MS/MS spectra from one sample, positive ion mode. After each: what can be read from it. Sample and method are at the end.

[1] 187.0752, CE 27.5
mz[187.075]=100.0 C12H11O2+ precursor,
mz[159.080]=84.4 C11H11O+ (loss of CO),
mz[144.057]=29.4 C10H8O+•,
mz[129.070]=18.7 C10H9+ (loss of C2H2O2),
mz[128.062]=17.9 C10H8+•,
mz[116.062]=14.8 C9H8+•,
mz[91.055]=14.7 C7H7+ (loss of C5H4O2),
mz[131.085]=10.7 C10H11+ (loss of C2O2),
mz[156.057]=10.7 C11H8O+•,
mz[172.052]=8.4,
mz[131.049]=6.9 C9H7O+ (loss of C3H4O),
mz[145.065]=5.8 C10H9O+ (loss of C2H2O),
mz[81.034]=5.1 C5H5O+,
mz[115.054]=4.5 C9H7+ (loss of C3H4O2),
mz[155.060]=3.5,
mz[69.034]=3.4 C4H5O+
Assignment: The ion is C12H11O2+. Estimated probability 1.00.

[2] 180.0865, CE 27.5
mz[85.029]=100.0 C4H5O2+ (loss of C2H9NO3),
mz[127.039]=56.3 C6H7O3+ (loss of 2 H2O + NH3),
mz[162.091]=54.0,
mz[69.034]=50.8 C4H5O+,
mz[97.029]=29.7 C5H5O2+ (loss of CH9NO3),
mz[112.076]=27.7,
mz[111.002]=23.0,
mz[145.049]=22.9 C6H9O4+ (loss of H2O + NH3),
mz[108.045]=21.9 C6H6NO+ (loss of H8O4),
mz[56.966]=21.7,
mz[152.070]=16.7,
mz[134.060]=16.3,
mz[120.081]=15.8,
mz[138.091]=15.2,
mz[55.019]=14.2 C3H3O+,
mz[106.066]=11.7,
mz[72.045]=11.6 C3H6NO+,
mz[57.034]=11.1 C3H5O+,
mz[71.050]=10.6 C4H7O+,
mz[99.045]=10.3 C5H7O2+ (loss of CH7NO3),
mz[73.029]=8.9 C3H5O2+,
mz[120.007]=8.8,
mz[79.055]=8.5,
mz[70.066]=7.8 C4H8N+,
mz[134.096]=7.8,
mz[101.024]=7.7 C4H5O3+ (loss of C2H9NO2),
mz[101.997]=7.6,
mz[61.029]=7.5 C2H5O2+
Assignment: The ion is C6H14NO5+. Estimated probability 0.98.

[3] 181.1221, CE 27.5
mz[163.112]=100.0 C11H15O+ (loss of H2O),
mz[125.060]=67.6 C7H9O2+ (loss of C4H8),
mz[83.050]=50.1 C5H7O+ (loss of C6H10O),
mz[181.122]=31.1 C11H17O2+ precursor,
mz[97.065]=28.0 C6H9O+ (loss of C5H8O),
mz[134.996]=25.6,
mz[57.071]=23.4 C4H9+,
mz[116.986]=20.9,
mz[95.050]=19.5 C6H7O+ (loss of C5H10O),
mz[98.976]=18.9,
mz[121.101]=14.9 C9H13+ (loss of C2H4O2),
mz[107.086]=14.0 C8H11+ (loss of C3H6O2),
mz[79.055]=13.2 C6H7+,
mz[93.070]=10.0 C7H9+ (loss of C4H8O2),
mz[145.101]=10.0 C11H13+ (loss of 2 H2O),
mz[135.117]=9.4 C10H15+ (loss of CH2O2),
mz[158.013]=8.4,
mz[81.070]=7.2 C6H9+,
mz[107.049]=6.5 C7H7O+ (loss of C4H10O),
mz[163.039]=6.2,
mz[105.070]=5.7 C8H9+ (loss of C3H8O2),
mz[55.055]=5.6 C4H7+,
mz[121.065]=5.5 C8H9O+ (loss of C3H8O),
mz[56.965]=5.4,
mz[81.034]=5.4 C5H5O+,
mz[69.034]=5.2 C4H5O+,
mz[69.070]=5.0 C5H9+,
mz[153.007]=5.0
Assignment: The ion is C11H17O2+. Estimated probability 1.00.

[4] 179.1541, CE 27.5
mz[179.154]=100.0 C11H19N2+ precursor,
mz[109.076]=59.5 C6H9N2+ (loss of C5H10),
mz[152.143]=47.5 C10H18N+ (loss of HCN),
mz[70.066]=26.5 C4H8N+,
mz[162.091]=8.4,
mz[147.044]=7.1,
mz[55.055]=7.0 C4H7+,
mz[91.055]=6.7 C7H7+ (loss of C4H12N2),
mz[96.081]=5.8 C6H10N+ (loss of C5H9N),
mz[119.049]=5.5,
mz[69.071]=4.9 C5H9+,
mz[161.059]=4.3,
mz[112.076]=3.9,
mz[82.066]=3.8 C5H8N+ (loss of C6H11N),
mz[55.019]=3.7,
mz[105.070]=3.5 C8H9+ (loss of C3H10N2),
mz[81.070]=3.4 C6H9+ (loss of C5H10N2),
mz[69.034]=3.3,
mz[95.049]=3.1,
mz[123.044]=3.0,
mz[79.055]=2.8 C6H7+,
mz[67.055]=2.7 C5H7+,
mz[120.081]=2.7 C8H10N+ (loss of C3H9N),
mz[108.045]=2.4,
mz[133.065]=2.4
Assignment: The ion is C11H19N2+. Estimated probability 0.98.

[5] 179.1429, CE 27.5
mz[81.070]=100.0 C6H9+ (loss of C6H10O),
mz[161.132]=89.2 C12H17+ (loss of H2O),
mz[179.143]=88.0 C12H19O+ precursor,
mz[95.086]=77.5 C7H11+ (loss of C5H8O),
mz[119.086]=61.9 C9H11+ (loss of C3H8O),
mz[67.055]=45.8 C5H7+,
mz[93.070]=44.9 C7H9+ (loss of C5H10O),
mz[91.055]=44.7 C7H7+ (loss of C5H12O),
mz[105.070]=44.2 C8H9+ (loss of C4H10O),
mz[133.101]=35.6 C10H13+ (loss of C2H6O),
mz[79.055]=32.8 C6H7+,
mz[135.117]=32.2 C10H15+ (loss of C2H4O),
mz[97.065]=25.7 C6H9O+ (loss of C6H10),
mz[107.086]=20.7 C8H11+ (loss of C4H8O),
mz[121.101]=17.1 C9H13+ (loss of C3H6O),
mz[109.102]=15.2 C8H13+ (loss of C4H6O),
mz[55.055]=10.9 C4H7+,
mz[162.091]=10.7,
mz[69.071]=10.3 C5H9+,
mz[147.044]=10.3,
mz[123.081]=9.9 C8H11O+ (loss of C4H8),
mz[119.049]=9.8,
mz[85.065]=9.1 C5H9O+ (loss of C7H10),
mz[57.034]=9.0 C3H5O+,
mz[55.019]=8.9 C3H3O+,
mz[99.081]=8.1 C6H11O+ (loss of C6H8),
mz[95.050]=7.4 C6H7O+ (loss of C6H12),
mz[83.050]=7.3 C5H7O+ (loss of C7H12)
Assignment: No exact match. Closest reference: 12-Hydroxy lauric acid, O=C(O)CCCCCCCCCCCO ([M+H-2H2O]+ 181.1587), shifted by -2.0157 (-H2). Ion formula C12H19O+. The scaffold is a hypothesis. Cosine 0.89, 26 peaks.

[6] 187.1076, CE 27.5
mz[169.097]=100.0 C8H13N2O2+ (loss of H2O),
mz[126.091]=42.7 C7H12NO+ (loss of CH3NO2),
mz[81.070]=30.9 C6H9+,
mz[98.097]=28.1 C6H12N+ (loss of C2H3NO3),
mz[83.086]=16.4 C6H11+,
mz[187.110]=15.4 C8H15N2O3+ precursor,
mz[55.019]=8.8 C3H3O+,
mz[151.087]=8.7 C8H11N2O+ (loss of 2 H2O),
mz[84.045]=8.3 C4H6NO+,
mz[55.055]=8.1 C4H7+,
mz[72.081]=6.9 C4H10N+,
mz[84.081]=6.7 C5H10N+,
mz[85.065]=5.9 C5H9O+,
mz[109.065]=5.4 C7H9O+ (loss of CH6N2O2),
mz[108.081]=4.9 C7H10N+ (loss of CH5NO3),
mz[131.086]=4.4,
mz[70.066]=4.0 C4H8N+,
mz[81.034]=4.0 C5H5O+
Assignment: Likely formula C8H14N2O3 ([M+H]+, ion C8H15N2O3+). Estimated probability 0.89.
Possible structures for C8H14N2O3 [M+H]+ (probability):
  28% 4-(5-methyl-2-oxoimidazolidin-4-yl)butanoic acid, CC1NC(=O)NC1CCCC(=O)O
  72% other

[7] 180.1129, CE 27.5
mz[112.051]=100.0 C4H6N3O+ (loss of C5H8),
mz[69.071]=50.6 C5H9+,
mz[124.051]=24.4 C5H6N3O+ (loss of C4H8),
mz[180.113]=6.9 C9H14N3O+ precursor,
mz[95.024]=4.9 C4H3N2O+ (loss of C5H11N)
Assignment: Likely formula C9H13N3O ([M+H]+, ion C9H14N3O+). Estimated probability 0.95.

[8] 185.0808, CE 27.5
mz[125.060]=100.0 C7H9O2+ (loss of C2H4O2),
mz[125.023]=42.2 C6H5O3+ (loss of C3H8O),
mz[141.055]=30.5 C7H9O3+ (loss of C2H4O),
mz[167.070]=21.9 C9H11O3+ (loss of H2O),
mz[97.065]=21.7 C6H9O+ (loss of C3H4O3),
mz[111.044]=19.7 C6H7O2+ (loss of C3H6O2),
mz[69.034]=13.4 C4H5O+,
mz[185.082]=13.0 C9H13O4+ precursor,
mz[139.075]=11.3 C8H11O2+ (loss of CH2O2),
mz[111.081]=11.0 C7H11O+ (loss of C2H2O3),
mz[114.055]=10.3,
mz[85.029]=7.4 C4H5O2+,
mz[113.060]=7.3 C6H9O2+ (loss of C3H4O2),
mz[67.019]=7.1 C4H3O+,
mz[126.055]=6.4,
mz[67.055]=5.4 C5H7+,
mz[79.055]=5.0 C6H7+,
mz[72.081]=4.7,
mz[70.066]=4.5,
mz[127.039]=4.2 C6H7O3+ (loss of C3H6O),
mz[143.085]=4.1
Assignment: Likely formula C9H12O4 ([M+H]+, ion C9H13O4+). Class: Pyrans. Estimated probability 0.90.
Possible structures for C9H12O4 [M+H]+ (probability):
  41% 4-hydroxy-6-[(2S)-2-hydroxypropyl]-3-methylpyran-2-one, Cc1c(O)cc(CC(C)O)oc1=O
  4% 3-hydroxy-5-methyl-6-(2-hydroxypropyl)-2H-pyran-2-one, Cc1cc(O)c(=O)oc1CC(C)O
  55% other

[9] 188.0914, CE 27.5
mz[84.045]=100.0 C4H6NO+,
mz[85.029]=20.2 C4H5O2+,
mz[116.050]=12.3 C8H6N+ (loss of H8O4),
mz[61.029]=9.0 C2H5O2+,
mz[188.092]=8.7 C8H14NO4+ precursor,
mz[87.045]=6.1 C4H7O2+,
mz[128.071]=5.6 C6H10NO2+ (loss of C2H4O2),
mz[126.055]=4.9 C6H8NO2+ (loss of C2H6O2),
mz[83.050]=4.6 C5H7O+,
mz[98.976]=4.2
Assignment: The ion is C8H14NO4+. Class: Organooxygen compounds. Estimated probability 1.00.

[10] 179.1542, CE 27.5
mz[152.143]=100.0 C10H18N+ (loss of HCN),
mz[179.154]=98.3 C11H19N2+ precursor,
mz[109.076]=50.9 C6H9N2+ (loss of C5H10),
mz[70.066]=22.7 C4H8N+,
mz[162.091]=9.5,
mz[96.081]=6.3 C6H10N+ (loss of C5H9N),
mz[147.044]=5.1,
mz[55.055]=4.8 C4H7+,
mz[91.055]=4.4 C7H7+ (loss of C4H12N2)
Assignment: The ion is C11H19N2+. Estimated probability 0.98.

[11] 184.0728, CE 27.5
mz[86.097]=100.0 C5H12N+ (loss of H3PO4),
mz[184.073]=96.8 C5H15NO4P+ precursor,
mz[125.000]=82.8 C2H6O4P+ (loss of C3H9N),
mz[60.082]=20.6 C3H10N+ protonated trimethylamine,
mz[98.985]=20.3 H4O4P+ (loss of C5H11N),
mz[71.074]=11.1,
mz[101.950]=4.2,
mz[104.107]=4.2 C5H14NO+ choline
Assignment: Phosphocholine, C5H15NO4P, [M]+, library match (level 2). SMILES C[N+](C)(C)CCOP(=O)(O)O. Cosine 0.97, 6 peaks.

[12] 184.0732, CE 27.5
mz[86.097]=100.0 C5H12N+ (loss of H3PO4),
mz[184.073]=92.6 C5H15NO4P+ precursor,
mz[125.000]=84.5 C2H6O4P+ (loss of C3H9N),
mz[60.082]=19.8 C3H10N+ protonated trimethylamine,
mz[98.985]=17.7 H4O4P+ (loss of C5H11N),
mz[71.074]=10.7,
mz[119.019]=7.5,
mz[73.029]=5.8,
mz[104.107]=4.7 C5H14NO+ choline
Assignment: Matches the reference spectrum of Phosphocholine. Formula C5H15NO4P, ion [M]+, structure C[N+](C)(C)CCOP(=O)(O)O. No standard was run, so an isomer is possible. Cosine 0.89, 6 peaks.

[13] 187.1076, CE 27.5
mz[82.066]=100.0 C5H8N+,
mz[141.102]=75.8 C7H13N2O+ (loss of CH2O2),
mz[187.109]=65.9 C8H15N2O3+ precursor,
mz[81.034]=55.9 C5H5O+,
mz[128.071]=55.0 C6H10NO2+ (loss of C2H5NO),
mz[84.081]=46.7 C5H10N+,
mz[69.034]=33.1 C4H5O+,
mz[142.086]=31.2 C7H12NO2+ (loss of CH3NO),
mz[170.081]=27.8 C8H12NO3+ (loss of NH3),
mz[84.045]=27.6 C4H6NO+,
mz[170.117]=26.4,
mz[116.071]=24.6 C5H10NO2+ (loss of C3H5NO),
mz[70.066]=24.2 C4H8N+,
mz[74.024]=20.5 C2H4NO2+,
mz[85.029]=19.8 C4H5O2+,
mz[123.092]=19.4 C7H11N2+ (loss of CH2O2 + H2O),
mz[162.969]=18.8,
mz[56.966]=17.7,
mz[72.938]=17.2,
mz[100.076]=16.2 C5H10NO+ (loss of C3H5NO2),
mz[119.019]=16.2,
mz[99.092]=15.8 C5H11N2+ (loss of C3H4O3),
mz[124.076]=15.7 C7H10NO+ (loss of CH5NO2),
mz[127.123]=15.5,
mz[109.029]=15.1 C6H5O2+ (loss of C2H10N2O),
mz[144.958]=14.6,
mz[131.086]=13.7,
mz[90.948]=13.1
Assignment: Likely formula C8H14N2O3 ([M+H]+, ion C8H15N2O3+). Estimated probability 0.82.

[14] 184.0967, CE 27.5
mz[124.076]=100.0 C7H10NO+ (loss of C2H4O2),
mz[184.097]=49.7 C9H14NO3+ precursor,
mz[95.050]=28.3 C6H7O+ (loss of C3H7NO2),
mz[86.097]=27.6 C5H12N+ (loss of C4H2O3),
mz[67.055]=18.9 C5H7+,
mz[125.000]=15.1,
mz[96.081]=12.4 C6H10N+ (loss of C3H4O3),
mz[119.019]=10.8,
mz[166.086]=10.4 C9H12NO2+ (loss of H2O),
mz[142.086]=9.9 C7H12NO2+ (loss of C2H2O),
mz[70.066]=7.9 C4H8N+,
mz[113.060]=5.8 C6H9O2+ (loss of C3H5NO),
mz[57.071]=5.6 C4H9+,
mz[137.029]=5.4,
mz[98.985]=4.7,
mz[131.070]=4.6 C6H11O3+ (loss of C3H3N),
mz[82.066]=4.5 C5H8N+,
mz[112.076]=4.3 C6H10NO+ (loss of C3H4O2),
mz[69.070]=4.2 C5H9+,
mz[81.070]=4.2 C6H9+,
mz[56.966]=4.0
Assignment: The ion is C9H14NO3+. Estimated probability 0.99.

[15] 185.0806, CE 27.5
mz[185.081]=100.0 C9H13O4+ precursor,
mz[111.044]=33.8 C6H7O2+ (loss of C3H6O2),
mz[57.034]=19.2 C3H5O+,
mz[125.060]=14.0 C7H9O2+ (loss of C2H4O2),
mz[156.042]=12.7 C7H8O4+•,
mz[125.023]=10.6 C6H5O3+ (loss of C3H8O),
mz[139.075]=10.3 C8H11O2+ (loss of CH2O2),
mz[79.055]=9.7 C6H7+,
mz[81.070]=5.4 C6H9+,
mz[127.039]=5.1 C6H7O3+ (loss of C3H6O),
mz[97.065]=4.7 C6H9O+ (loss of C3H4O3),
mz[111.081]=4.7 C7H11O+ (loss of C2H2O3),
mz[83.050]=4.3 C5H7O+,
mz[99.044]=2.7 C5H7O2+ (loss of C4H6O2),
mz[59.050]=2.1 C3H7O+,
mz[69.034]=2.1 C4H5O+,
mz[123.080]=2.1 C8H11O+ (loss of CH2O3),
mz[153.054]=2.1 C8H9O3+ (loss of CH4O),
mz[85.065]=2.0 C5H9O+,
mz[108.057]=1.8,
mz[71.050]=1.6 C4H7O+,
mz[107.049]=1.5 C7H7O+ (loss of C2H6O3),
mz[67.055]=1.4 C5H7+,
mz[91.055]=1.4 C7H7+ (loss of C2H6O4)
Assignment: Likely formula C9H12O4 ([M+H]+, ion C9H13O4+). Class: Pyrans. Estimated probability 1.00.
Possible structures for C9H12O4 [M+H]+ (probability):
  18% 6-[(1S)-1-hydroxypropyl]-4-methoxypyran-2-one, CCC(O)c1cc(OC)cc(=O)o1
  3% CCC(O)C=C1OC(=O)C=C1OC (in silico)
  79% other

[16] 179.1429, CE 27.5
mz[81.070]=100.0 C6H9+ (loss of C6H10O),
mz[179.143]=70.8 C12H19O+ precursor,
mz[95.086]=67.9 C7H11+ (loss of C5H8O),
mz[161.132]=58.6 C12H17+ (loss of H2O),
mz[67.055]=44.3 C5H7+,
mz[119.086]=44.0 C9H11+ (loss of C3H8O),
mz[91.055]=37.9 C7H7+ (loss of C5H12O),
mz[105.070]=36.8 C8H9+ (loss of C4H10O),
mz[93.070]=34.1 C7H9+ (loss of C5H10O),
mz[133.101]=32.7 C10H13+ (loss of C2H6O),
mz[79.055]=29.0 C6H7+,
mz[147.044]=22.0,
mz[135.117]=18.8 C10H15+ (loss of C2H4O),
mz[107.086]=17.1 C8H11+ (loss of C4H8O),
mz[119.049]=16.5,
mz[97.065]=14.8 C6H9O+ (loss of C6H10),
mz[162.091]=14.7,
mz[121.101]=11.9 C9H13+ (loss of C3H6O),
mz[95.050]=11.8 C6H7O+ (loss of C6H12),
mz[55.055]=11.1 C4H7+,
mz[109.101]=10.4 C8H13+ (loss of C4H6O),
mz[123.080]=9.5 C8H11O+ (loss of C4H8),
mz[69.071]=9.3 C5H9+,
mz[99.081]=7.8 C6H11O+ (loss of C6H8),
mz[161.060]=7.6,
mz[69.034]=7.1 C4H5O+,
mz[112.076]=6.7,
mz[71.050]=6.2 C4H7O+
Assignment: The ion is C12H19O+. Estimated probability 1.00.
Possible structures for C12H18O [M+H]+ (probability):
  11% 2-(cyclohexen-1-yl)cyclohexan-1-one, O=C1CCCCC1C1=CCCCC1
  89% other

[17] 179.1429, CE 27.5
mz[179.143]=100.0 C12H19O+ precursor,
mz[81.070]=91.4 C6H9+ (loss of C6H10O),
mz[161.132]=88.8 C12H17+ (loss of H2O),
mz[95.086]=70.1 C7H11+ (loss of C5H8O),
mz[119.086]=54.5 C9H11+ (loss of C3H8O),
mz[105.070]=39.9 C8H9+ (loss of C4H10O),
mz[67.055]=36.8 C5H7+,
mz[93.070]=36.1 C7H9+ (loss of C5H10O),
mz[133.101]=33.9 C10H13+ (loss of C2H6O),
mz[91.055]=33.0 C7H7+ (loss of C5H12O),
mz[135.117]=31.8 C10H15+ (loss of C2H4O),
mz[79.055]=28.1 C6H7+,
mz[107.086]=18.1 C8H11+ (loss of C4H8O),
mz[97.065]=17.2 C6H9O+ (loss of C6H10),
mz[121.101]=16.6 C9H13+ (loss of C3H6O),
mz[147.044]=11.7,
mz[69.071]=10.3 C5H9+,
mz[99.081]=9.8 C6H11O+ (loss of C6H8),
mz[162.091]=9.7,
mz[123.081]=9.0 C8H11O+ (loss of C4H8),
mz[83.050]=8.6 C5H7O+ (loss of C7H12),
mz[119.049]=8.3,
mz[95.050]=7.6 C6H7O+ (loss of C6H12),
mz[55.055]=7.5 C4H7+,
mz[109.101]=7.3 C8H13+ (loss of C4H6O),
mz[85.065]=6.4 C5H9O+ (loss of C7H10),
mz[55.019]=6.3 C3H3O+,
mz[57.034]=6.1 C3H5O+
Assignment: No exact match. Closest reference: 12-Hydroxy lauric acid, O=C(O)CCCCCCCCCCCO ([M+H-2H2O]+ 181.1587), shifted by -2.0157 (-H2). That gives C12H19O+. The formula is firmer than the structure. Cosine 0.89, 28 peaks.

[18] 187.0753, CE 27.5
mz[187.075]=100.0 C12H11O2+ precursor,
mz[144.057]=45.9 C10H8O+•,
mz[172.052]=39.3 C11H8O2+•,
mz[81.034]=10.1 C5H5O+,
mz[159.081]=7.3 C11H11O+ (loss of CO),
mz[69.034]=6.1 C4H5O+,
mz[131.086]=4.6 C10H11+ (loss of C2O2),
mz[91.055]=3.2 C7H7+ (loss of C5H4O2),
mz[84.045]=2.7,
mz[128.062]=2.7,
mz[85.029]=2.6 C4H5O2+,
mz[88.022]=2.6,
mz[129.070]=2.6 C10H9+ (loss of C2H2O2),
mz[159.117]=2.2,
mz[109.029]=2.1 C6H5O2+ (loss of C6H6),
mz[116.063]=2.1,
mz[145.101]=2.1
Assignment: The ion is C12H11O2+. Estimated probability 1.00.

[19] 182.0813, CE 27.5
mz[136.076]=100.0 C8H10NO+ (loss of CH2O2),
mz[123.044]=42.7 C7H7O2+ (loss of C2H5NO),
mz[119.049]=33.9 C8H7O+ (loss of CH5NO2),
mz[91.055]=31.8 C7H7+ (loss of C2H5NO3),
mz[165.055]=24.5 C9H9O3+ (loss of NH3),
mz[147.044]=15.1 C9H7O2+ (loss of H2O + NH3),
mz[95.050]=14.3 C6H7O+ (loss of C3H5NO2),
mz[164.057]=11.9,
mz[182.081]=8.3 C9H12NO3+ precursor,
mz[56.966]=4.4
Assignment: Level 2: Tyrosine | C9H11NO3 | [M+H]+ | NC(Cc1ccc(O)cc1)C(=O)O. Compound class: Organic acids and derivatives > Carboxylic acids and derivatives.

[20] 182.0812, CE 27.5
mz[136.076]=100.0 C8H10NO+ (loss of CH2O2),
mz[91.055]=37.0 C7H7+ (loss of C2H5NO3),
mz[119.049]=37.0 C8H7O+ (loss of CH5NO2),
mz[123.044]=15.2 C7H7O2+ (loss of C2H5NO),
mz[182.081]=7.8 C9H12NO3+ precursor,
mz[95.050]=7.7 C6H7O+ (loss of C3H5NO2),
mz[165.055]=7.6 C9H9O3+ (loss of NH3),
mz[147.044]=6.1 C9H7O2+ (loss of H2O + NH3),
mz[154.086]=4.0
Assignment: C9H11NO3, seen as [M+H]+. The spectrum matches Tyrosine, NC(Cc1ccc(O)cc1)C(=O)O (MSI level 2). The spectrum does not separate it from 3-Hydroxyphenylalanine (NC(Cc1cccc(O)c1)C(=O)O).

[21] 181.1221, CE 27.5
mz[163.112]=100.0 C11H15O+ (loss of H2O),
mz[125.060]=64.6 C7H9O2+ (loss of C4H8),
mz[83.050]=50.8 C5H7O+ (loss of C6H10O),
mz[97.065]=34.5 C6H9O+ (loss of C5H8O),
mz[181.122]=34.2 C11H17O2+ precursor,
mz[57.071]=28.3 C4H9+,
mz[95.050]=19.0 C6H7O+ (loss of C5H10O),
mz[134.996]=18.5,
mz[107.086]=15.0 C8H11+ (loss of C3H6O2),
mz[116.986]=14.8,
mz[121.102]=14.8 C9H13+ (loss of C2H4O2),
mz[93.071]=13.6 C7H9+ (loss of C4H8O2),
mz[79.055]=13.3 C6H7+,
mz[81.070]=11.5 C6H9+,
mz[145.101]=11.3 C11H13+ (loss of 2 H2O),
mz[69.071]=9.3 C5H9+,
mz[55.055]=8.8 C4H7+,
mz[98.976]=8.6,
mz[67.055]=8.4 C5H7+,
mz[163.039]=7.4,
mz[107.050]=7.2 C7H7O+ (loss of C4H10O),
mz[105.070]=7.1 C8H9+ (loss of C3H8O2),
mz[95.086]=7.0 C7H11+ (loss of C4H6O2),
mz[154.086]=6.4,
mz[121.065]=6.0 C8H9O+ (loss of C3H8O),
mz[81.034]=5.0 C5H5O+,
mz[119.086]=4.8 C9H11+ (loss of C2H6O2),
mz[135.117]=4.8 C10H15+ (loss of CH2O2)
Assignment: Likely formula C11H16O2 ([M+H]+, ion C11H17O2+). Estimated probability 0.95.

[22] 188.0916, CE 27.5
mz[84.045]=100.0 C4H6NO+,
mz[85.029]=19.3 C4H5O2+,
mz[188.092]=9.8 C8H14NO4+ precursor,
mz[61.029]=9.2 C2H5O2+,
mz[87.045]=7.5 C4H7O2+,
mz[128.071]=7.2 C6H10NO2+ (loss of C2H4O2),
mz[83.050]=5.0 C5H7O+,
mz[126.055]=4.6 C6H8NO2+ (loss of C2H6O2)
Assignment: The ion is C8H14NO4+. Class: Organooxygen compounds. Estimated probability 1.00.

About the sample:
Study organism: Passiflora edulis
Mass spectrometer: Q Exactive
Title: Reference metabolome of Passiflora edulis, several tissues, redundant spectra removed
